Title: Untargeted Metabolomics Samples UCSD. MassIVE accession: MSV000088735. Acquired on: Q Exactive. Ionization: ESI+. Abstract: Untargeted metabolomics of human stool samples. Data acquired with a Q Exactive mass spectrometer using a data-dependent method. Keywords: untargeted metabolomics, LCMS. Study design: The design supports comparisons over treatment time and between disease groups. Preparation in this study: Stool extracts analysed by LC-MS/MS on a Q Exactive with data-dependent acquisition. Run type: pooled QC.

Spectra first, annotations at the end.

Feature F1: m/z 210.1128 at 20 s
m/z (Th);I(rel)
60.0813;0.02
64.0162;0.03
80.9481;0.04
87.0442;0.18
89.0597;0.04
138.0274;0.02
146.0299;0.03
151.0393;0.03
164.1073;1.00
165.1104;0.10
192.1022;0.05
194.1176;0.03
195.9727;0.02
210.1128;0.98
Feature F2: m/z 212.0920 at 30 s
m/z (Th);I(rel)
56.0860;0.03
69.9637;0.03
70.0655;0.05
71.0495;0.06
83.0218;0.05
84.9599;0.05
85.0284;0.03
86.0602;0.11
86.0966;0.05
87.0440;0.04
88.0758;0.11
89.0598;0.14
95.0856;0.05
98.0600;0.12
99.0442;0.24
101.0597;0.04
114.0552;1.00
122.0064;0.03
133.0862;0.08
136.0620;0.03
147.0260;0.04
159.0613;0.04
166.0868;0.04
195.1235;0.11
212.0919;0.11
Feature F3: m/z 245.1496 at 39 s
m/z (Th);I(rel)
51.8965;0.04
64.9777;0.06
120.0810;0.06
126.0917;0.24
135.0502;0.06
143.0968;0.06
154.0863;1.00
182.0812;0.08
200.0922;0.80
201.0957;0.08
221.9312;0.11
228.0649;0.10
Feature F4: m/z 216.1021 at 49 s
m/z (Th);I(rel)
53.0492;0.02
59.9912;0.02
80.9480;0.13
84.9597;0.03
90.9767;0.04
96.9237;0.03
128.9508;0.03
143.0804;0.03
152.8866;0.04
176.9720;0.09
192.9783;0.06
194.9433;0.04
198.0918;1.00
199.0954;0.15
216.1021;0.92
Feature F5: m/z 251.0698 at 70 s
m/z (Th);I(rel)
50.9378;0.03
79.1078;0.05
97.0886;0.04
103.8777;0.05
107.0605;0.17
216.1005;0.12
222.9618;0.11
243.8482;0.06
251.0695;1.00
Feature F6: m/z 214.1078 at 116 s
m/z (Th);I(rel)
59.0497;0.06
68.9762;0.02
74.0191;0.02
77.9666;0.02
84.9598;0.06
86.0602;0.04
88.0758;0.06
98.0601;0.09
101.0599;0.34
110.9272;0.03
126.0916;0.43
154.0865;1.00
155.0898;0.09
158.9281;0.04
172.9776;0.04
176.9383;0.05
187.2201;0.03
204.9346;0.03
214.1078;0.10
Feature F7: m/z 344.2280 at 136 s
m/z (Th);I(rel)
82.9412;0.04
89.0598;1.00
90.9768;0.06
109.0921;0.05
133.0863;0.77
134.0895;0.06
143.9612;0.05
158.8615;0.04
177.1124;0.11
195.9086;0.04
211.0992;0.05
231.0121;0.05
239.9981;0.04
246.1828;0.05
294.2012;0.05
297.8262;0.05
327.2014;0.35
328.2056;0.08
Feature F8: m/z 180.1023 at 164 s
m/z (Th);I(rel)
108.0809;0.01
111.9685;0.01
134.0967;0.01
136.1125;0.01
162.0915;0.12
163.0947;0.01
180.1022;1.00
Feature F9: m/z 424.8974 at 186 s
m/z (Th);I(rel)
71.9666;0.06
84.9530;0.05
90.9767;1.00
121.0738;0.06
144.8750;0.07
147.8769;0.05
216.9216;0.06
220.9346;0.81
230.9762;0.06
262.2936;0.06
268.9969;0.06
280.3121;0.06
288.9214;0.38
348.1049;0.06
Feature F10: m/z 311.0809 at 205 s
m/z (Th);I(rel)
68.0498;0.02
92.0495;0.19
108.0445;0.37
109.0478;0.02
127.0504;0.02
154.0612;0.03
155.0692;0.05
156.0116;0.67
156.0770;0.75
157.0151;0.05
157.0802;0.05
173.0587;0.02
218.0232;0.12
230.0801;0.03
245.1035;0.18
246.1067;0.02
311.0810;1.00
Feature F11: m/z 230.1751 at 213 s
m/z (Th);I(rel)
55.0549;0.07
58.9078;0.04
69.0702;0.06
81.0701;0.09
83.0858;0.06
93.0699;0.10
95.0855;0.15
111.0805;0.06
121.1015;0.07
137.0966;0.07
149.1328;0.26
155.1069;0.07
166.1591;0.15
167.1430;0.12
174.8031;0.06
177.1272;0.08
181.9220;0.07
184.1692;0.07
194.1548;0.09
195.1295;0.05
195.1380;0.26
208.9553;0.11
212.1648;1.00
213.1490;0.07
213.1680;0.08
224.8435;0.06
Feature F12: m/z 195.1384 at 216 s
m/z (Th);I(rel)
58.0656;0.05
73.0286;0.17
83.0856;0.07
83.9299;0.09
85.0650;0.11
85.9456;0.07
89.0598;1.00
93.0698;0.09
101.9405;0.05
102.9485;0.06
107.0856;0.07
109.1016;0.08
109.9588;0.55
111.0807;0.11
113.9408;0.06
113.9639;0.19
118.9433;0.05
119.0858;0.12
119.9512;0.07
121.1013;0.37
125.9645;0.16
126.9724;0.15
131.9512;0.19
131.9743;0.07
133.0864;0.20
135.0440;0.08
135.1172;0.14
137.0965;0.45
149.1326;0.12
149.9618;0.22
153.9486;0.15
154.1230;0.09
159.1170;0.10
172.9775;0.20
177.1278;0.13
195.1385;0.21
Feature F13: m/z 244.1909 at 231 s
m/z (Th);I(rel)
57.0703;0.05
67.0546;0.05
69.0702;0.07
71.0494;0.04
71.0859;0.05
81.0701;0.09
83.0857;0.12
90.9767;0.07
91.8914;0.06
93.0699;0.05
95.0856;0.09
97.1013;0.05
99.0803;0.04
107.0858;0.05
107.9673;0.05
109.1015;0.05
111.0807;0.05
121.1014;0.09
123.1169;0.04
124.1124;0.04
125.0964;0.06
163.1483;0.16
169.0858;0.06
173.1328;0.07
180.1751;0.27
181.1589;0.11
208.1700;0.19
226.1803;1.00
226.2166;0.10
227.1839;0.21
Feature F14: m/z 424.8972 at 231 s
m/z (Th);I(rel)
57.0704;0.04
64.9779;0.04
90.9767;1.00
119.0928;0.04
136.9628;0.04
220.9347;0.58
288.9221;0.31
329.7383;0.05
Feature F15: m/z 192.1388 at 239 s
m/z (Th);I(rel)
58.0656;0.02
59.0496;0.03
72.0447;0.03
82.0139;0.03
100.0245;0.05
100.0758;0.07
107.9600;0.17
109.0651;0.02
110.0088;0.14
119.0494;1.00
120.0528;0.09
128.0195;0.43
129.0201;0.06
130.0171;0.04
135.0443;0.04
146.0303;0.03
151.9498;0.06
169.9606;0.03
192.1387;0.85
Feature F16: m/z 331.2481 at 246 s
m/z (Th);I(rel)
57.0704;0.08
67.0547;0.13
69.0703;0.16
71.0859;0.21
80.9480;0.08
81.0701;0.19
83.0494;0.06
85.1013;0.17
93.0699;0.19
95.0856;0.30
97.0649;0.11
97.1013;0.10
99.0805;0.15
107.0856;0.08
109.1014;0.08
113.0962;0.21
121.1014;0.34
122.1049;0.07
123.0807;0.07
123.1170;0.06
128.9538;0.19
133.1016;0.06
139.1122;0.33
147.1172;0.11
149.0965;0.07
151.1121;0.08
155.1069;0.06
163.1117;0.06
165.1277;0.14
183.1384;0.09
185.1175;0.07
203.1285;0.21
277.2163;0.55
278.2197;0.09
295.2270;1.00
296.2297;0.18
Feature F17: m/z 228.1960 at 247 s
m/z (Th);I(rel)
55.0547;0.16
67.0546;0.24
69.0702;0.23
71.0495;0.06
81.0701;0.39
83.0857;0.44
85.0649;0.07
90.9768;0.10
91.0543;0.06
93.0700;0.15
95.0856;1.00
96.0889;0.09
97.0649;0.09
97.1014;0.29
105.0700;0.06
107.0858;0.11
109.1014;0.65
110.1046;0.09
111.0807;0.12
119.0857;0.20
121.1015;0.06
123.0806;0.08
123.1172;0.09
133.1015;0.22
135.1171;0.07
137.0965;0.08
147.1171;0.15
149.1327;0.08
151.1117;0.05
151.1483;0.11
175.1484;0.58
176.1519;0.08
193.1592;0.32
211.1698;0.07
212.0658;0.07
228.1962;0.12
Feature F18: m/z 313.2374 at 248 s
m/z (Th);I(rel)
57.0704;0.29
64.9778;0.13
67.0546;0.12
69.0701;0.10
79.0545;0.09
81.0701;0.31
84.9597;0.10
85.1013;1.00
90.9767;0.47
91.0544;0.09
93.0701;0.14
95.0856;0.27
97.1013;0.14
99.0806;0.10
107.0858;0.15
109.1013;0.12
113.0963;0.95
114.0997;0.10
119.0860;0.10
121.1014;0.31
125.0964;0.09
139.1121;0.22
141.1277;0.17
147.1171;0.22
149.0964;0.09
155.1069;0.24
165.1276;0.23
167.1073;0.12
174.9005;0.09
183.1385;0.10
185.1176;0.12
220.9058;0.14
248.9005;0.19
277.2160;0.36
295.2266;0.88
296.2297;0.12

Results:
F1 (210.1128): Likely formula C11H15NO3 ([M+H]+, ion C11H16NO3+).
Assigned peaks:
87.0442 = C4H7O2+
164.1073 = C10H14NO+
192.1022 = C11H14NO2+
210.1128 = C11H16NO3+ precursor
F2 (212.0920): Composition C10H14NO4+; not identified further.
Assigned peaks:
70.0655 = C4H8N+
71.0495 = C4H7O+
86.0602 = C4H8NO+
88.0758 = C4H10NO+
89.0598 = C4H9O2+
95.0856 = C7H11+
98.0600 = C5H8NO+
99.0442 = C5H7O2+
101.0597 = C5H9O2+
114.0552 = C5H8NO2+
212.0919 = C10H14NO4+ precursor
F3 (245.1496): Composition C11H21N2O4+; not identified further.
Assigned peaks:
120.0810 = C8H10N+
126.0917 = C7H12NO+
154.0863 = C8H12NO2+
182.0812 = C9H12NO3+
200.0922 = C9H14NO4+
F4 (216.1021): Likely formula C13H13NO2 ([M+H]+, ion C13H14NO2+).
Assigned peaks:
198.0918 = C13H12NO+
216.1021 = C13H14NO2+ precursor
F5 (251.0698): Unknown.
F6 (214.1078): Likely formula C10H15NO4 ([M+H]+, ion C10H16NO4+).
Assigned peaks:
59.0497 = C3H7O+
88.0758 = C4H10NO+
98.0601 = C5H8NO+
101.0599 = C5H9O2+
126.0916 = C7H12NO+
154.0865 = C8H12NO2+
214.1078 = C10H16NO4+ precursor
F7 (344.2280): [M+NH4]+ of C14H30O8: heptaethylene glycol, OCCOCCOCCOCCOCCOCCOCCO.
Possible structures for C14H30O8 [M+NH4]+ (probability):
93% heptaethylene glycol, OCCOCCOCCOCCOCCOCCOCCO
7% something else
Assigned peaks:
89.0598 = C4H9O2+ (piece *CCOCCO)
133.0863 = C6H13O3+ (piece *CCOCCOCCO)
177.1124 = C8H17O4+ (piece *CCOCCOCCOCCO)
327.2014 = C14H31O8+
F8 (180.1023): Composition C10H14NO2+; not identified further.
Assigned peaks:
108.0809 = C7H10N+
134.0967 = C9H12N+
136.1125 = C9H14N+
162.0915 = C10H12NO+
180.1022 = C10H14NO2+ precursor
F9 (424.8974): No annotation.
F10 (311.0809): Neutral formula C12H14N4O4S ([M+H]+); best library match Sulfadimethoxine, SMILES COc1cc(NS(=O)(=O)c2ccc(N)cc2)nc(OC)n1. The isomer Sulfadoxine (COc1ncnc(NS(=O)(=O)c2ccc(N)cc2)c1OC) fits about as well.
Assigned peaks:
92.0495 = C6H6N+
108.0445 = C6H6NO+
127.0504 = C5H7N2O2+
154.0612 = C6H8N3O2+
156.0116 = C6H6NO2S+
156.0770 = C6H10N3O2+
218.0232 = C6H8N3O4S+
245.1035 = C12H13N4O2+
311.0810 = C12H15N4O4S+ precursor
F11 (230.1751): Likely formula C12H23NO3 ([M+H]+, ion C12H24NO3+).
Possible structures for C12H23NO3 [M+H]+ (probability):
21% 12-amino-12-oxododecanoic acid, NC(=O)CCCCCCCCCCC(=O)O (in silico)
79% something else
Assigned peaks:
55.0549 = C4H7+
69.0702 = C5H9+
81.0701 = C6H9+
83.0858 = C6H11+
93.0699 = C7H9+
95.0855 = C7H11+
111.0805 = C7H11O+
121.1015 = C9H13+
137.0966 = C9H13O+
149.1328 = C11H17+
155.1069 = C9H15O2+
166.1591 = C11H20N+
167.1430 = C11H19O+
177.1272 = C12H17O+
184.1692 = C11H22NO+
194.1548 = C12H20NO+
195.1380 = C12H19O2+
212.1648 = C12H22NO2+
213.1490 = C12H21O3+
F12 (195.1384): Likely formula C12H18O2 ([M+H]+, ion C12H19O2+).
Assigned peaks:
73.0286 = C3H5O2+
83.0856 = C6H11+
85.0650 = C5H9O+
93.0698 = C7H9+
107.0856 = C8H11+
109.1016 = C8H13+
111.0807 = C7H11O+
119.0858 = C9H11+
121.1013 = C9H13+
135.1172 = C10H15+
137.0965 = C9H13O+
149.1326 = C11H17+
159.1170 = C12H15+
177.1278 = C12H17O+
195.1385 = C12H19O2+ precursor
F13 (244.1909): Likely formula C13H25NO3 ([M+H]+, ion C13H26NO3+).
Possible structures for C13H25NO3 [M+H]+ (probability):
21% 13-amino-13-oxotridecanoic acid, NC(=O)CCCCCCCCCCCC(=O)O (in silico)
79% something else
Assigned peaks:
57.0703 = C4H9+
67.0546 = C5H7+
69.0702 = C5H9+
71.0859 = C5H11+
81.0701 = C6H9+
83.0857 = C6H11+
93.0699 = C7H9+
95.0856 = C7H11+
97.1013 = C7H13+
107.0858 = C8H11+
109.1015 = C8H13+
111.0807 = C7H11O+
121.1014 = C9H13+
123.1169 = C9H15+
124.1124 = C8H14N+
125.0964 = C8H13O+
163.1483 = C12H19+
173.1328 = C13H17+
180.1751 = C12H22N+
181.1589 = C12H21O+
208.1700 = C13H22NO+
226.1803 = C13H24NO2+
F14 (424.8972): Unknown.
F15 (192.1388): Composition C12H18NO+; not identified further. Likely class: Benzene and substituted derivatives.
Assigned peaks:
100.0758 = C5H10NO+
119.0494 = C8H7O+
192.1387 = C12H18NO+ precursor
F16 (331.2481): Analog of FA 18:1;O2; mass difference +15.9949, +O. Ion C18H35O5+, neutral C18H34O5. Treat the relationship as a lead only.
Assigned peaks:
57.0704 = C4H9+
67.0547 = C5H7+
69.0703 = C5H9+
71.0859 = C5H11+
81.0701 = C6H9+
83.0494 = C5H7O+
85.1013 = C6H13+
93.0699 = C7H9+
95.0856 = C7H11+
97.0649 = C6H9O+
97.1013 = C7H13+
99.0805 = C6H11O+
107.0856 = C8H11+
109.1014 = C8H13+
113.0962 = C7H13O+
121.1014 = C9H13+
123.0807 = C8H11O+
123.1170 = C9H15+
133.1016 = C10H13+
139.1122 = C9H15O+
147.1172 = C11H15+
149.0965 = C10H13O+
151.1121 = C10H15O+
163.1117 = C11H15O+
165.1277 = C11H17O+
183.1384 = C11H19O2+
203.1285 = C10H19O4+
277.2163 = C18H29O2+
295.2270 = C18H31O3+
F17 (228.1960): Composition C13H26NO2+; not identified further. Likely class: Fatty Acyls.
Assigned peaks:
55.0547 = C4H7+
67.0546 = C5H7+
69.0702 = C5H9+
71.0495 = C4H7O+
81.0701 = C6H9+
83.0857 = C6H11+
85.0649 = C5H9O+
91.0543 = C7H7+
93.0700 = C7H9+
95.0856 = C7H11+
97.0649 = C6H9O+
97.1014 = C7H13+
105.0700 = C8H9+
107.0858 = C8H11+
109.1014 = C8H13+
111.0807 = C7H11O+
119.0857 = C9H11+
121.1015 = C9H13+
123.0806 = C8H11O+
123.1172 = C9H15+
133.1015 = C10H13+
135.1171 = C10H15+
147.1171 = C11H15+
149.1327 = C11H17+
151.1117 = C10H15O+
151.1483 = C11H19+
175.1484 = C13H19+
193.1592 = C13H21O+
211.1698 = C13H23O2+
228.1962 = C13H26NO2+ precursor
F18 (313.2374): Composition C18H33O4+; not identified further.
Possible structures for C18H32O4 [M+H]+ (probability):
13% 10,12-dioxooctadecanoic acid, CCCCCCC(=O)CC(=O)CCCCCCCCC(=O)O
87% something else
Assigned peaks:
57.0704 = C4H9+
67.0546 = C5H7+
69.0701 = C5H9+
79.0545 = C6H7+
81.0701 = C6H9+
85.1013 = C6H13+
91.0544 = C7H7+
93.0701 = C7H9+
95.0856 = C7H11+
97.1013 = C7H13+
99.0806 = C6H11O+
107.0858 = C8H11+
109.1013 = C8H13+
113.0963 = C7H13O+
119.0860 = C9H11+
121.1014 = C9H13+
125.0964 = C8H13O+
139.1121 = C9H15O+
141.1277 = C9H17O+
147.1171 = C11H15+
149.0964 = C10H13O+
155.1069 = C9H15O2+
165.1276 = C11H17O+
167.1073 = C10H15O2+
183.1385 = C11H19O2+
185.1176 = C10H17O3+
277.2160 = C18H29O2+
295.2266 = C18H31O3+
